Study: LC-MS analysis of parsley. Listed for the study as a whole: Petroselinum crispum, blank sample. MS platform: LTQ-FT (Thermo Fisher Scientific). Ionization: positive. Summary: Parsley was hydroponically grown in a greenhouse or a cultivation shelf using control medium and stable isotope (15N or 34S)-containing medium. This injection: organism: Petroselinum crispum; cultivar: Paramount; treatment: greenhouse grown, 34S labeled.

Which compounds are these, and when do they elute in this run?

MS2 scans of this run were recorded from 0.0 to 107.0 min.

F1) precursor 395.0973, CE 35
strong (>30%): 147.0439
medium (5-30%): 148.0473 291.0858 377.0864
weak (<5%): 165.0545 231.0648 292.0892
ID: The ion is C18H19O10+. Class: Cinnamic acids and derivatives. Retention 56.0 min.
Peaks: 147.0439 C9H7O2+; 165.0545 C9H9O3+; 291.0858 C15H15O6+; 377.0864 C18H17O9+

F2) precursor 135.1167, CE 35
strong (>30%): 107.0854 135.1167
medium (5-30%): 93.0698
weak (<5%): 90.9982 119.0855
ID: The ion is C10H15+. Retention 71.2 min.
Peaks: 93.0698 C7H9+; 107.0854 C8H11+; 119.0855 C9H11+; 135.1167 precursor
Candidates, with the chance of each: Carveol, C=C(C)C1CC=C(C)C(O)C1 as [M+H-H2O]+ 0.12; Pinocarveol, C=C1C(O)CC2CC1C2(C)C as [M+H-H2O]+ 0.07; Myrtenol, CC1(C)C2CC=C(CO)C1C2 as [M+H-H2O]+ 0.06; p-Mentha-1,3,8-triene, C=C(C)C1=CC=C(C)CC1 as [M+H]+ 0.04; C=C(C)C1CCC(C)=CC1O as [M+H-H2O]+ 0.04; not listed 0.67

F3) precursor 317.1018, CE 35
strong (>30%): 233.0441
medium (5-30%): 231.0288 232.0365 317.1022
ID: The ion is C17H17O6+. Class: Coumarins and derivatives. Retention 75.6 min.
Peaks: 231.0288 C12H7O5+; 233.0441 C12H9O5+; 317.1022 precursor

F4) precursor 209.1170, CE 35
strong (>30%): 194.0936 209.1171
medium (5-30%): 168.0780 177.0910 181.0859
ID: The ion is C12H17O3+. Class: Phenol ethers. Retention 78.0 min.
Peaks: 168.0780 C9H12O3+•; 177.0910 C11H13O2+; 181.0859 C10H13O3+; 194.0936 C11H14O3+•; 209.1171 precursor

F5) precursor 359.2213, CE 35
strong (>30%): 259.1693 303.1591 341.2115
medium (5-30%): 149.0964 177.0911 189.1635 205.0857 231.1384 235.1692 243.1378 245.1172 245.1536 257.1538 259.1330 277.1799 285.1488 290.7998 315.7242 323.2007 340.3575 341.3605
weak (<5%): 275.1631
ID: Likely formula C22H30O4 ([M+H]+, ion C22H31O4+). Retention 78.8 min.
Peaks: 149.0964 C10H13O+; 177.0911 C11H13O2+; 189.1635 C14H21+; 205.0857 C12H13O3+; 231.1384 C15H19O2+; 235.1692 C15H23O2+; 243.1378 C16H19O2+; 245.1172 C15H17O3+; 245.1536 C16H21O2+; 257.1538 C17H21O2+; 259.1330 C16H19O3+; 259.1693 C17H23O2+; 275.1631 C17H23O3+; 277.1799 C17H25O3+; 285.1488 C18H21O3+; 303.1591 C18H23O4+; 323.2007 C22H27O2+; 341.2115 C22H29O3+
Candidates for C22H30O4 [M+H]+, with the chance of each: delta(9)-Tetrahydrocannabinolic acid, CCCCCc1cc2c(c(O)c1C(=O)O)C1C=C(C)CCC1C(C)(C)O2 0.13; not listed 0.87

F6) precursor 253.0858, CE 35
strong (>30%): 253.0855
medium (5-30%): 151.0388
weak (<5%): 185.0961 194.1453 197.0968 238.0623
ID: The ion is C16H13O3+. Retention 74.3 min.
Peaks: 151.0388 C8H7O3+; 197.0968 C14H13O+; 253.0855 precursor

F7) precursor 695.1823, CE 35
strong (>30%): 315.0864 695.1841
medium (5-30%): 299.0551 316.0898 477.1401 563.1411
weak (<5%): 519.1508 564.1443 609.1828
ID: The ion is C31H35O18+. Retention 52.6 min.
Peaks: 299.0551 C16H11O6+; 315.0864 C17H15O6+; 477.1401 C23H25O11+; 563.1411 C26H27O14+; 609.1828 C28H33O15+; 695.1841 precursor

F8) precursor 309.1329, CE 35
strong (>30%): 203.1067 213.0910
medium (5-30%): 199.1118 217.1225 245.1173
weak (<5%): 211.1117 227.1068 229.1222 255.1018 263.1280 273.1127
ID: Likely formula C16H20O6 ([M+H]+, ion C16H21O6+). Retention 60.3 min.
Peaks: 199.1118 C14H15O+; 203.1067 C13H15O2+; 213.0910 C14H13O2+; 217.1225 C14H17O2+; 227.1068 C15H15O2+; 229.1222 C15H17O2+; 245.1173 C15H17O3+; 263.1280 C15H19O4+

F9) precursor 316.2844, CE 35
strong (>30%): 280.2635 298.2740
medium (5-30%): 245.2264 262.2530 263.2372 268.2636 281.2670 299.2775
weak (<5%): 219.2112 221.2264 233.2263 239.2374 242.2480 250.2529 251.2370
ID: Likely formula C18H37NO3 ([M+H]+, ion C18H38NO3+). Retention 64.5 min.
Peaks: 245.2264 C18H29+; 250.2529 C17H32N+; 251.2370 C17H31O+; 262.2530 C18H32N+; 263.2372 C18H31O+; 268.2636 C17H34NO+; 280.2635 C18H34NO+; 298.2740 C18H36NO2+

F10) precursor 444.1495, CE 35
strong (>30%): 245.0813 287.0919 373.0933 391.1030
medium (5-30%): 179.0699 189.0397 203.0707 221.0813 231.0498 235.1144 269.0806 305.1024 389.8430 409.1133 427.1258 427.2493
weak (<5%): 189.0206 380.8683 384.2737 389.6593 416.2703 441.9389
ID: Likely formula C19H22O11 ([M+NH4]+, ion C19H26NO11+). Retention 53.5 min.
Peaks: 179.0699 C10H11O3+; 189.0397 C7H9O6+; 203.0707 C12H11O3+; 221.0813 C12H13O4+; 231.0498 C9H11O7+; 245.0813 C14H13O4+; 269.0806 C16H13O4+; 287.0919 C16H15O5+; 305.1024 C16H17O6+; 373.0933 C19H17O8+; 391.1030 C19H19O9+; 409.1133 C19H21O10+

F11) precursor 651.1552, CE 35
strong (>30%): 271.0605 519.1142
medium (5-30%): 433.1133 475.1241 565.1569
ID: Likely formula C29H30O17 ([M+H]+, ion C29H31O17+). Retention 55.6 min.
Peaks: 271.0605 C15H11O5+; 433.1133 C21H21O10+; 475.1241 C23H23O11+; 519.1142 C24H23O13+; 565.1569 C26H29O14+

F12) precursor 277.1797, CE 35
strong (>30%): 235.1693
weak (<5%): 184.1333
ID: The ion is C17H25O3+. Retention 74.4 min.
Peaks: 235.1693 C15H23O2+

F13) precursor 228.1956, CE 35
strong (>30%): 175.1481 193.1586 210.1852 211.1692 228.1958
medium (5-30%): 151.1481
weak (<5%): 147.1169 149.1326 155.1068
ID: Likely formula C13H25NO2 ([M+H]+, ion C13H26NO2+). Class: Fatty Acyls. Retention 70.4 min.
Peaks: 147.1169 C11H15+; 151.1481 C11H19+; 175.1481 C13H19+; 193.1586 C13H21O+; 210.1852 C13H24NO+; 211.1692 C13H23O2+; 228.1958 precursor
Candidates for C13H25NO2 [M+H]+, with the chance of each: 13-aminotridec-8-enoic acid, NCCCCC=CCCCCCCC(=O)O 0.52; not listed 0.48

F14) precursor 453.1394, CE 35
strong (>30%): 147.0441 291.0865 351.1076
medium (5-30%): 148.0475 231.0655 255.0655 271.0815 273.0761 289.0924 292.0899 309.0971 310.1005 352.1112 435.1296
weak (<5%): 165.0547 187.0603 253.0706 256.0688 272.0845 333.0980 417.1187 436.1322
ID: The ion is C21H25O11+. Retention 56.8 min.
Peaks: 147.0441 C9H7O2+; 231.0655 C13H11O4+; 255.0655 C15H11O4+; 271.0815 C12H15O7+; 273.0761 C15H13O5+; 289.0924 C12H17O8+; 291.0865 C15H15O6+; 309.0971 C15H17O7+; 351.1076 C17H19O8+; 417.1187 C21H21O9+; 435.1296 C21H23O10+

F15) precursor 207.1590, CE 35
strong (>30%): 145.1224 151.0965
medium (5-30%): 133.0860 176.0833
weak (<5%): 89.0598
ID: The ion is C10H23O4+. Retention 54.0 min.
Peaks: 133.0860 C6H13O3+; 145.1224 C8H17O2+; 151.0965 C6H15O4+

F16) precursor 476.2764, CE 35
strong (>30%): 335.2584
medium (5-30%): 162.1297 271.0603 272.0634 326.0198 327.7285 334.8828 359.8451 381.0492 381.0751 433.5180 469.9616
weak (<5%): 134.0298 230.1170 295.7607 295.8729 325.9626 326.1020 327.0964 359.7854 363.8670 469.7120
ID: Lipid: LPE 18:3 (C23H42NO7P, [M+H]+). The chain is known only by its carbons and double bonds. Retention 74.2 min.
Peaks: 335.2584 C21H35O3+

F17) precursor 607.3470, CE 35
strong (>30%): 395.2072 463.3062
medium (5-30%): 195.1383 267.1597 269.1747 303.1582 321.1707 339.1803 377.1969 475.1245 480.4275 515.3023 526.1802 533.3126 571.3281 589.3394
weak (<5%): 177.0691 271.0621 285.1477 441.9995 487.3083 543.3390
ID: Best formula C33H50O10 as [M+H]+; not identified further. Retention 76.4 min.
Peaks: 195.1383 C12H19O2+; 267.1597 C15H23O4+; 269.1747 C15H25O4+; 303.1582 C18H23O4+; 321.1707 C18H25O5+; 339.1803 C18H27O6+; 377.1969 C21H29O6+; 395.2072 C21H31O7+; 463.3062 C27H43O6+; 515.3023 C30H43O7+; 533.3126 C30H45O8+; 571.3281 C33H47O8+; 589.3394 C33H49O9+

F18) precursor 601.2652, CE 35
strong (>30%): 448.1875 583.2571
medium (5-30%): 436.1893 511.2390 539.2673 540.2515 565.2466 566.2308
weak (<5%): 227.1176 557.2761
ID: Likely formula C33H36N4O7 ([M+H]+, ion C33H37N4O7+). Class: Tetrapyrroles and derivatives. Retention 58.3 min.
Peaks: 448.1875 C25H26N3O5+; 539.2673 C32H35N4O4+; 540.2515 C32H34N3O5+; 565.2466 C33H33N4O5+; 566.2308 C33H32N3O6+; 583.2571 C33H35N4O6+

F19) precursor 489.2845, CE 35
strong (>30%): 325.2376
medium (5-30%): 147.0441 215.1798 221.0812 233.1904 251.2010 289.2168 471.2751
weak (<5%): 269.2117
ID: Tentative composition C28H41O7+. Retention 77.4 min.
Peaks: 147.0441 C9H7O2+; 215.1798 C16H23+; 221.0812 C12H13O4+; 233.1904 C16H25O+; 251.2010 C16H27O2+; 289.2168 C19H29O2+; 325.2376 C19H33O4+; 471.2751 C28H39O6+

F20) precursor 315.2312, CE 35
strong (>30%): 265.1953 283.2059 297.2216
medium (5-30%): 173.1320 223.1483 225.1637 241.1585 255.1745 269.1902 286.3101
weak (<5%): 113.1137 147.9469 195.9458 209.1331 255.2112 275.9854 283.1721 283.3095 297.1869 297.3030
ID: The ion is C21H31O2+. Retention 71.3 min.
Peaks: 173.1320 C13H17+; 225.1637 C17H21+; 241.1585 C17H21O+; 255.1745 C18H23O+; 255.2112 C19H27+; 265.1953 C20H25+; 269.1902 C19H25O+; 283.2059 C20H27O+; 297.2216 C21H29O+
